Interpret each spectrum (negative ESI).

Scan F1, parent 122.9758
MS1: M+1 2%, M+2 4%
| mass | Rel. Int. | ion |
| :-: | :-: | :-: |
| 79.9573 | 53 |  |
| 94.9808 | 31 | CH3O3S- (loss of CO) |
| 122.9757 | 100 | C2H3O4S- (precursor) |
Ion C2H3O4S-, likely [M-H]- of C2H4O4S; structure open. (p = 0.99). Retention 2.0 min. CE 33.
Candidates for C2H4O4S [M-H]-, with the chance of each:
  Sulfoacetaldehyde, O=CCS(=O)(=O)O (48%)
  oxirane-2-sulfonic acid, O=S(=O)(O)C1CO1 (4%)
  something else (48%)

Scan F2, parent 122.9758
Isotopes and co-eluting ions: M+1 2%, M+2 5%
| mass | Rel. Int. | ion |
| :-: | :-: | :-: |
| 59.0140 | 1 |  |
| 64.9702 | 2 |  |
| 71.8910 | 1 |  |
| 79.9574 | 52 |  |
| 81.0457 | 2 |  |
| 94.9809 | 31 | CH3O3S- (loss of CO) |
| 122.9758 | 100 | C2H3O4S- (precursor) |
Ion C2H3O4S-, likely [M-H]- of C2H4O4S; structure open. (p = 0.99). Retention 2.7 min. CE 33.
Candidates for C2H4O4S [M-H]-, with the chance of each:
  Sulfoacetaldehyde, O=CCS(=O)(=O)O (48%)
  oxirane-2-sulfonic acid, O=S(=O)(O)C1CO1 (4%)
  something else (48%)

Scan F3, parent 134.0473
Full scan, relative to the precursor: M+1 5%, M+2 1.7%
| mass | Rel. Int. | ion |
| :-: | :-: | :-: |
| 66.0097 | 1 |  |
| 74.0249 | 1 |  |
| 92.0254 | 3 | C4H2N3- (loss of CH2N2) |
| 107.0245 | 2 |  |
| 107.0363 | 12 | C4H3N4- (loss of HCN) |
| 134.0472 | 100 | C5H4N5- (precursor) |
Ion C5H4N5-, likely [M-H]- of C5H5N5; structure open. (p = 0.99). Retention 2.1 min. CE 33.
Candidates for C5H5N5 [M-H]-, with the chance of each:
  Adenine, Nc1nc[nH]c2ncnc1-2 (38%)
  something else (62%)

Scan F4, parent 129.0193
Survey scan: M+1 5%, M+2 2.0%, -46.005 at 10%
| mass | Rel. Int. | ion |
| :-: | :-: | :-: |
| 55.0189 | 13 | C3H3O- (loss of C2H2O3) |
| 57.0346 | 100 | C3H5O- (loss of C2O3) |
| 67.0189 | 52 | C4H3O- (loss of CH2O3) |
| 71.0138 | 5 | C3H3O2- (loss of C2H2O2) |
| 72.9931 | 4 | C2HO3- (loss of C3H4O) |
| 73.0296 | 5 | C3H5O2- (loss of C2O2) |
| 83.0138 | 12 | C4H3O2- (loss of CH2O2) |
| 85.0294 | 30 | C4H5O2- (loss of CO2) |
| 111.0088 | 9 | C5H3O3- (loss of H2O) |
| 129.0193 | 60 | C5H5O4- (precursor) |
The ion is C5H5O4-. (p = 1.00). Retention 2.1 min. CE 33.

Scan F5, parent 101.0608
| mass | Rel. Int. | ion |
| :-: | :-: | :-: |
| 55.0189 | 72 | C3H3O- (loss of C2H6O) |
| 57.0346 | 5 | C3H5O- (loss of C2H4O) |
| 59.0140 | 10 | C2H3O2- (loss of C3H6) |
| 73.0296 | 12 | C3H5O2- (loss of C2H4) |
| 74.0037 | 9 |  |
| 83.0138 | 39 |  |
| 92.8885 | 4 |  |
| 101.0609 | 100 | C5H9O2- (precursor) |
Ion C5H9O2-, likely [M-H]- of C5H10O2; structure open. (p = 0.99). Retention 2.1 min. CE 33.
Candidates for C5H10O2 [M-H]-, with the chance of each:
  Pivalic acid, CC(C)(C)C(=O)O (19%)
  Ethyl propionate, CCOC(=O)CC (9%)
  2-methylbutanoate, CCC(C)C(=O)O (9%)
  isovalerate, CC(C)CC(=O)O (4%)
  something else (59%)

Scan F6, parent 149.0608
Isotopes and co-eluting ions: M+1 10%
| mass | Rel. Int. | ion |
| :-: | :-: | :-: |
| 59.0139 | 2 | C2H3O2- (loss of C7H6) |
| 61.9883 | 5 |  |
| 63.9927 | 5 |  |
| 93.0201 | 1 |  |
| 105.0709 | 39 | C8H9- (loss of CO2) |
| 120.0317 | 3 |  |
| 149.0607 | 100 | C9H9O2- (precursor) |
The ion is C9H9O2-. (p = 1.00). Retention 2.2 min. CE 33.

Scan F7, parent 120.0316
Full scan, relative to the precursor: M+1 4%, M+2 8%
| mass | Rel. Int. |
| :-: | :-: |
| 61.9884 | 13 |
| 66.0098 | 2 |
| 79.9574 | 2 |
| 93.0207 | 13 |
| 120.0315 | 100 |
The ion is C4H2N5-. (p = 1.00). Retention 1.3 min. CE 33.

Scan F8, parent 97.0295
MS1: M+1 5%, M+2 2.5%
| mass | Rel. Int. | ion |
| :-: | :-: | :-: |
| 67.0190 | 7 | C4H3O- (loss of CH2O) |
| 69.0346 | 100 | C4H5O- (loss of CO) |
| 97.0297 | 42 | C5H5O2- (precursor) |
The ion is C5H5O2-. Another ion of the same compound would help confirm this. (p = 0.98). Retention 1.5 min. CE 33.

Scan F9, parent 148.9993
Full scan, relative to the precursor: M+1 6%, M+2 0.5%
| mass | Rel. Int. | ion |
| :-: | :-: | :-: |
| 50.0037 | 2 | C3N- (loss of C3HNO3) |
| 61.9882 | 4 |  |
| 63.9925 | 3 |  |
| 65.9985 | 32 | C3NO- (loss of C3HNO2) |
| 72.9219 | 1 |  |
| 77.0145 | 6 | C4HN2- (loss of C2O3) |
| 105.0093 | 2 |  |
| 121.0304 | 1 |  |
| 121.9889 | 1 |  |
| 148.9992 | 100 | C6HN2O3- (precursor) |
The ion is C6HN2O3-. (p = 0.99). Retention 0.7 min. CE 33.

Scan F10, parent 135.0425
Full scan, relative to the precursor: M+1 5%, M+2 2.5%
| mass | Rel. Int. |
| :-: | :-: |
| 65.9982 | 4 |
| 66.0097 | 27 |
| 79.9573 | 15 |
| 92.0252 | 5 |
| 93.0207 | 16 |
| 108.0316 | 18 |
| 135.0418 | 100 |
Ion C4H3N6-, likely [M-H]- of C4H4N6; structure open. (p = 0.96). Retention 2.2 min. CE 33.

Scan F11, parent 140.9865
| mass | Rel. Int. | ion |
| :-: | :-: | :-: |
| 59.0138 | 100 | C2H3O2- (loss of H2O3S) |
| 122.9758 | 1 |  |
| 140.9869 | 1 | C2H5O5S- (precursor) |
The ion is C2H5O5S-. (p = 1.00). Retention 3.9 min. CE 33.

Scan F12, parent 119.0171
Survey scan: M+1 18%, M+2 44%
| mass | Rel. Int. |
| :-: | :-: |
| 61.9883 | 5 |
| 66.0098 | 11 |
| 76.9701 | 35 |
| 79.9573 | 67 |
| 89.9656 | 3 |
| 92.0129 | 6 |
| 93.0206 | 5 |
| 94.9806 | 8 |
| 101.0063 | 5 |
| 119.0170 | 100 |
Not annotated. Retention 2.5 min. CE 33.

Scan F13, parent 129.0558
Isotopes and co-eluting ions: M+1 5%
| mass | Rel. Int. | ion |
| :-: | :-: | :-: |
| 59.0140 | 13 | C2H3O2- (loss of C4H6O) |
| 68.9977 | 7 | C3HO2- (loss of C3H8O) |
| 73.0296 | 9 | C3H5O2- (loss of C3H4O) |
| 85.0660 | 9 | C5H9O- (loss of CO2) |
| 87.0089 | 8 | C3H3O3- (loss of C3H6) |
| 129.0557 | 100 | C6H9O3- (precursor) |
The ion is C6H9O3-. (p = 0.98). Retention 1.6 min. CE 33.

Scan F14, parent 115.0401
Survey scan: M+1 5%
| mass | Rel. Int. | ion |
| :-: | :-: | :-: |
| 59.0137 | 6 | C2H3O2- (loss of C3H4O) |
| 71.0503 | 18 | C4H7O- (loss of CO2) |
| 87.9198 | 5 |  |
| 115.0400 | 100 | C5H7O3- (precursor) |
The ion is C5H7O3-. (p = 1.00). Retention 3.6 min. CE 33.

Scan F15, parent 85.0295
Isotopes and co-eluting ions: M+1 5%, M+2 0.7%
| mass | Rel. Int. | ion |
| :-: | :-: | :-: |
| 55.0189 | 53 | C3H3O- (loss of CH2O) |
| 57.0346 | 96 | C3H5O- (loss of CO) |
| 57.9937 | 28 |  |
| 85.0296 | 100 | C4H5O2- (precursor) |
Ion C4H5O2-, likely [M-H]- of C4H6O2; structure open. (p = 0.99). Retention 2.8 min. CE 33.
Candidates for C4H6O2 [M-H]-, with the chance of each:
  Methacrylic acid, C=C(C)C(=O)O (45%)
  Crotonic acid, CC=CC(=O)O (14%)
  something else (41%)

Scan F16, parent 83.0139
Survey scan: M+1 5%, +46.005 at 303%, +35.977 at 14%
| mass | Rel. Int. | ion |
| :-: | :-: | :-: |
| 54.8996 | 11 |  |
| 55.0189 | 100 | C3H3O- (loss of CO) |
| 83.0133 | 79 | C4H3O2- (precursor) |
The ion is C4H3O2-. May be an in-source fragment. (p = 0.98). Retention 2.0 min. CE 33.

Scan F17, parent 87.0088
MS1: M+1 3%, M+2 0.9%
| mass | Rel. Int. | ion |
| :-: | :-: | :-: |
| 55.9416 | 1 |  |
| 59.0138 | 4 | C2H3O2- (loss of CO) |
| 87.0088 | 100 | C3H3O3- (precursor) |
The ion is C3H3O3-. (p = 0.99). Retention 3.8 min. CE 33.
Candidates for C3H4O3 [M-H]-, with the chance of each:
  Pyruvic acid, CC(=O)C(=O)O (11%)
  something else (89%)

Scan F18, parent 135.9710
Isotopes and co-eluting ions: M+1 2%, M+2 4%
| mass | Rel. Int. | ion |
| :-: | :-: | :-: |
| 79.9573 | 1 |  |
| 80.9652 | 6 | HO3S- (loss of C2HNO) |
| 93.0207 | 1 |  |
| 105.9604 | 3 | CNO3S- (loss of CH2O) |
| 135.9710 | 100 | C2H2NO4S- (precursor) |
Ion C2H2NO4S-, likely [M-H]- of C2H3NO4S; structure open. (p = 0.97). Retention 0.9 min. CE 33.
Candidates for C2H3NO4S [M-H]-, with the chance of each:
  isocyanatomethanesulfonic acid, O=C=NCS(=O)(=O)O (19%)
  O=C1COS(=O)(=O)N1 (in silico) (5%)
  something else (76%)

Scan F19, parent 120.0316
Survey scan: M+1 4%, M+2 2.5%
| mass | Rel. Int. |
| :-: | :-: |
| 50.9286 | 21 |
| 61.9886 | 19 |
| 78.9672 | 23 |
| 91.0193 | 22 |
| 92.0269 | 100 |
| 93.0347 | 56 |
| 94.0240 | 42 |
Unassigned. Retention 1.4 min. CE 33.

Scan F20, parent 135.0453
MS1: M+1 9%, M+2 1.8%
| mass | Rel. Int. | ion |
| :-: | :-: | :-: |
| 66.0098 | 8 |  |
| 79.9574 | 1 |  |
| 91.0553 | 44 | C7H7- (loss of CO2) |
| 92.0256 | 1 |  |
| 93.0207 | 4 |  |
| 108.0316 | 6 |  |
| 135.0444 | 100 | C8H7O2- (precursor) |
Ion C8H7O2-, likely [M-H]- of C8H8O2; structure open. (p = 0.99). Retention 2.7 min. CE 33.
Candidates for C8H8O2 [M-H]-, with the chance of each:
  4-Methylbenzoic acid, Cc1ccc(C(=O)O)cc1 (33%)
  Phenylacetic acid, O=C(O)Cc1ccccc1 (13%)
  o-Toluic acid, Cc1ccccc1C(=O)O (7%)
  bicyclo[4.1.0]hepta-2,4-diene-7-carboxylic acid, O=C(O)C1C2C=CC=CC21 (4%)
  something else (43%)

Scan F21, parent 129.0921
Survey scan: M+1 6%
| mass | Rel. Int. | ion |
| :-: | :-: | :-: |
| 57.0345 | 4 | C3H5O- (loss of C4H8O) |
| 75.9226 | 2 |  |
| 85.0295 | 3 | C4H5O2- (loss of C3H8) |
| 85.8980 | 2 |  |
| 129.0921 | 100 | C7H13O2- (precursor) |
The ion is C7H13O2-. (p = 0.98). Retention 1.5 min. CE 33.

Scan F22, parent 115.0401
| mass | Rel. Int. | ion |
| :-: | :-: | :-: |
| 59.0139 | 4 | C2H3O2- (loss of C3H4O) |
| 69.0346 | 61 | C4H5O- (loss of CH2O2) |
| 71.0138 | 3 |  |
| 71.0502 | 5 | C4H7O- (loss of CO2) |
| 76.0533 | 2 |  |
| 87.0450 | 8 | C4H7O2- (loss of CO) |
| 97.0295 | 100 | C5H5O2- (loss of H2O) |
| 97.9313 | 15 |  |
| 115.0401 | 40 | C5H7O3- (precursor) |
The ion is C5H7O3-. (p = 1.00). Retention 1.5 min. CE 33.

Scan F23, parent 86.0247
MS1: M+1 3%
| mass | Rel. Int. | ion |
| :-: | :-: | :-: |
| 59.0140 | 24 | C2H3O2- (loss of HCN) |
| 84.0093 | 18 |  |
| 86.0247 | 100 | C3H4NO2- (precursor) |
The ion is C3H4NO2-. (p = 1.00). Retention 2.7 min. CE 33.

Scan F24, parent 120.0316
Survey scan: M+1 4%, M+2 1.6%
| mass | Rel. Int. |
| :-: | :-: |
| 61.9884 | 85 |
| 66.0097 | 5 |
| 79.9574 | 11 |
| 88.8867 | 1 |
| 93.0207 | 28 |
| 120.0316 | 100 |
No confident match or formula. Retention 3.3 min. CE 33.

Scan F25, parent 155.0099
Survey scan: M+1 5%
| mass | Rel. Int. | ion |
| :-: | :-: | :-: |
| 59.0141 | 6 | C2H3O2- (loss of C3N2O2) |
| 73.0298 | 20 |  |
| 84.0723 | 5 |  |
| 124.9992 | 70 | C4HN2O3- (loss of CH2O) |
| 127.9990 | 93 | C4H2NO4- (loss of HCN) |
| 155.0104 | 100 | C5H3N2O4- (precursor) |
Ion C5H3N2O4-, likely [M-H]- of C5H4N2O4; structure open. (p = 0.71). Retention 1.2 min. CE 33.

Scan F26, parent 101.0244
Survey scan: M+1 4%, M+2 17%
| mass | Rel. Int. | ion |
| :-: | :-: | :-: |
| 57.0346 | 49 | C3H5O- (loss of CO2) |
| 59.0138 | 15 | C2H3O2- (loss of C2H2O) |
| 64.9288 | 11 |  |
| 74.0036 | 23 |  |
| 101.0244 | 100 | C4H5O3- (precursor) |
The ion is C4H5O3-. (p = 0.99). Retention 3.8 min. CE 33.

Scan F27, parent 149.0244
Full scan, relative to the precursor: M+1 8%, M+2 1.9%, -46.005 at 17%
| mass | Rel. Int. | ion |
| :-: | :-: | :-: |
| 59.0137 | 7 |  |
| 61.9885 | 16 |  |
| 63.9924 | 12 |  |
| 66.0094 | 5 |  |
| 92.0268 | 15 | C6H4O-• |
| 120.0210 | 12 | C7H4O2-• |
| 121.0296 | 90 | C7H5O2- (loss of CO) |
| 125.1255 | 3 |  |
| 149.0236 | 100 | C8H5O3- (precursor) |
The ion is C8H5O3-. (p = 0.96). Retention 3.2 min. CE 33.

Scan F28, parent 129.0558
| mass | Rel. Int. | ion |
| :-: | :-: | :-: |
| 55.0189 | 12 | C3H3O- (loss of C3H6O2) |
| 57.0346 | 100 | C3H5O- (loss of C3H4O2) |
| 67.0189 | 50 | C4H3O- (loss of C2H6O2) |
| 71.0137 | 6 | C3H3O2- (loss of C3H6O) |
| 73.0296 | 5 | C3H5O2- (loss of C3H4O) |
| 83.0138 | 13 | C4H3O2- (loss of C2H6O) |
| 85.0295 | 28 | C4H5O2- (loss of C2H4O) |
| 87.0087 | 3 |  |
| 111.0087 | 10 |  |
| 129.0556 | 34 | C6H9O3- (precursor) |
The ion is C6H9O3-. (p = 1.00). Retention 2.1 min. CE 33.

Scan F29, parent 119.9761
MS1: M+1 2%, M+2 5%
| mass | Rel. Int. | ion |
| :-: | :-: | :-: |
| 79.9574 | 45 |  |
| 89.9655 | 2 | CNO2S- (loss of CH2O) |
| 93.0208 | 2 |  |
| 119.9762 | 100 | C2H2NO3S- (precursor) |
Ion C2H2NO3S-, likely [M-H]- of C2H3NO3S; structure open. (p = 0.99). Retention 2.1 min. CE 33.
Candidates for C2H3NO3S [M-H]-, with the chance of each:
  cyanomethanesulfonic acid, N#CCS(=O)(=O)O (45%)
  1H-azirine-2-sulfonic acid, O=S(=O)(O)C1=CN1 (3%)
  something else (52%)

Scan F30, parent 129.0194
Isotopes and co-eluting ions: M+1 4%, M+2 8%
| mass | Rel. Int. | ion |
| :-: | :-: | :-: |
| 55.0189 | 6 | C3H3O- (loss of C2H2O3) |
| 57.0346 | 100 | C3H5O- (loss of C2O3) |
| 59.0138 | 22 | C2H3O2- (loss of C3H2O2) |
| 61.9884 | 25 |  |
| 67.0189 | 35 | C4H3O- (loss of CH2O3) |
| 85.0296 | 21 | C4H5O2- (loss of CO2) |
| 101.0253 | 4 |  |
| 129.0196 | 37 | C5H5O4- (precursor) |
The ion is C5H5O4-. (p = 1.00). Retention 3.9 min. CE 33.

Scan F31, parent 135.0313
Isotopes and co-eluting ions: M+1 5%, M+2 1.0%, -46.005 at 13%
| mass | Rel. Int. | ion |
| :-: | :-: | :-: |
| 65.0145 | 2 | C3HN2- (loss of C2H2N2O) |
| 66.0097 | 2 |  |
| 92.0254 | 43 | C4H2N3- (loss of HNCO) |
| 108.0316 | 1 |  |
| 133.0156 | 1 |  |
| 135.0312 | 100 | C5H3N4O- (precursor) |
The ion is C5H3N4O-. (p = 1.00). Retention 3.8 min. CE 33.

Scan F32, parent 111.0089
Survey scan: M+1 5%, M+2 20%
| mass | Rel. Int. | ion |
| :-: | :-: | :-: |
| 55.0189 | 29 | C3H3O- (loss of C2O2) |
| 67.0302 | 40 |  |
| 68.0254 | 4 |  |
| 83.0138 | 100 | C4H3O2- (loss of CO) |
| 93.0459 | 21 |  |
| 111.0089 | 75 | C5H3O3- (precursor) |
Ion C5H3O3-, likely [M-H]- of C5H4O3; structure open. (p = 0.95). Retention 2.1 min. CE 33.
Candidates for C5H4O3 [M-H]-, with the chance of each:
  3-hydroxy-2H-pyran-2-one, O=c1occcc1O (13%)
  2-hydroxyfuran-3-carbaldehyde, O=Cc1ccoc1O (6%)
  5-hydroxyfuran-2-carbaldehyde, O=Cc1ccc(O)o1 (6%)
  3-hydroxyfuran-2-carbaldehyde, O=Cc1occc1O (4%)
  5-hydroxycyclopent-3-ene-1,2-dione, O=C1C=CC(O)C1=O (in silico) (4%)
  something else (67%)

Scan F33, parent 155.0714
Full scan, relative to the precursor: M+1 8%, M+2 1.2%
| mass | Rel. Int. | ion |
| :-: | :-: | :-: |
| 55.0190 | 36 | C3H3O- |
| 59.0139 | 16 | C2H3O2- (loss of C6H8O) |
| 72.9934 | 13 | C2HO3- (loss of C6H10) |
| 73.0296 | 27 | C3H5O2- (loss of C5H6O) |
| 98.0013 | 13 | C4H2O3-• |
| 111.0815 | 100 | C7H11O- (loss of CO2) |
| 129.0923 | 32 |  |
| 155.0713 | 95 | C8H11O3- (precursor) |
Ion C8H11O3-, likely [M-H]- of C8H12O3; structure open. (p = 0.93). Retention 1.0 min. CE 33.

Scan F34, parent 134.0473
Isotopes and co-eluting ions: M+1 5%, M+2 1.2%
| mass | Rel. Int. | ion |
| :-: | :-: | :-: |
| 66.0097 | 1 |  |
| 92.0254 | 2 | C4H2N3- (loss of CH2N2) |
| 107.0363 | 12 | C4H3N4- (loss of HCN) |
| 134.0472 | 100 | C5H4N5- (precursor) |
Ion C5H4N5-, likely [M-H]- of C5H5N5; structure open. (p = 0.99). Retention 3.8 min. CE 33.
Candidates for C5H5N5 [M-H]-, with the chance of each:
  Adenine, Nc1nc[nH]c2ncnc1-2 (32%)
  1H-Pyrazolo[3,4-d]pyrimidin-4-amine, Nc1ncnc2[nH]ncc12 (3%)
  something else (65%)

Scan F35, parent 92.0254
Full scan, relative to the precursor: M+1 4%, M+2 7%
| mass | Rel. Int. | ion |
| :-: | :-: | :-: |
| 58.9450 | 2 |  |
| 65.0145 | 25 | C3HN2- (loss of HCN) |
| 66.0098 | 7 |  |
| 92.0254 | 100 | C4H2N3- (precursor) |
Ion C4H2N3-, likely [M-H]- of C4H3N3; structure open. (p = 0.91). Retention 3.8 min. CE 33.

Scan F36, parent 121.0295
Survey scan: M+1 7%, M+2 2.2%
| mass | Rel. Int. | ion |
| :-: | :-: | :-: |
| 61.9883 | 1 |  |
| 92.0268 | 2 | C6H4O-• |
| 93.0346 | 1 | C6H5O- (loss of CO) |
| 121.0294 | 100 | C7H5O2- (precursor) |
The ion is C7H5O2-. (p = 1.00). Retention 1.3 min. CE 33.

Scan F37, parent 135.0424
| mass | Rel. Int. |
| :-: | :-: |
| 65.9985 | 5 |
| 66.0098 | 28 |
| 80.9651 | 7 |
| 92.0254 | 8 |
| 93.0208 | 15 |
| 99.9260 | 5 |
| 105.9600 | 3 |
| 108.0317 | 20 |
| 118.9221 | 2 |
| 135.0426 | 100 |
Ion C4H3N6-, likely [M-H]- of C4H4N6; structure open. (p = 0.96). Retention 0.9 min. CE 33.

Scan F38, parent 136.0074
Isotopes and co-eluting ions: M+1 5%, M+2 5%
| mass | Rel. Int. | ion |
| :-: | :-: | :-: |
| 79.9573 | 34 |  |
| 80.9651 | 100 | HO3S- (loss of C3H5N) |
| 93.0205 | 1 |  |
| 136.0073 | 98 | C3H6NO3S- (precursor) |
Ion C3H6NO3S-, likely [M-H]- of C3H7NO3S; structure open. (p = 0.99). Retention 3.3 min. CE 33.
Candidates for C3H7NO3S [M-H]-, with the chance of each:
  3-iminopropane-1-sulfonic acid, N=CCCS(=O)(=O)O (23%)
  (ethenylamino)methanesulfonic acid, C=CNCS(=O)(=O)O (21%)
  1-aminoprop-2-ene-1-sulfonic acid, C=CC(N)S(=O)(=O)O (6%)
  something else (50%)

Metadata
Mass spectrometer: Thermo Orbitrap Exploris 120
Sample: run type: pooled QC; material: Colon; chromatography: HILIC; ACQUITY UPLC BEH Amide (150 x 2.1 mm, 1.7 μm)
Dataset: The colon tissues from TIGARf/f mice,DSS-induced TIGARf/f mice,TIGARf/fVil1-Cre mice and DSS-induced TIGARf/fVil1-Cre mice
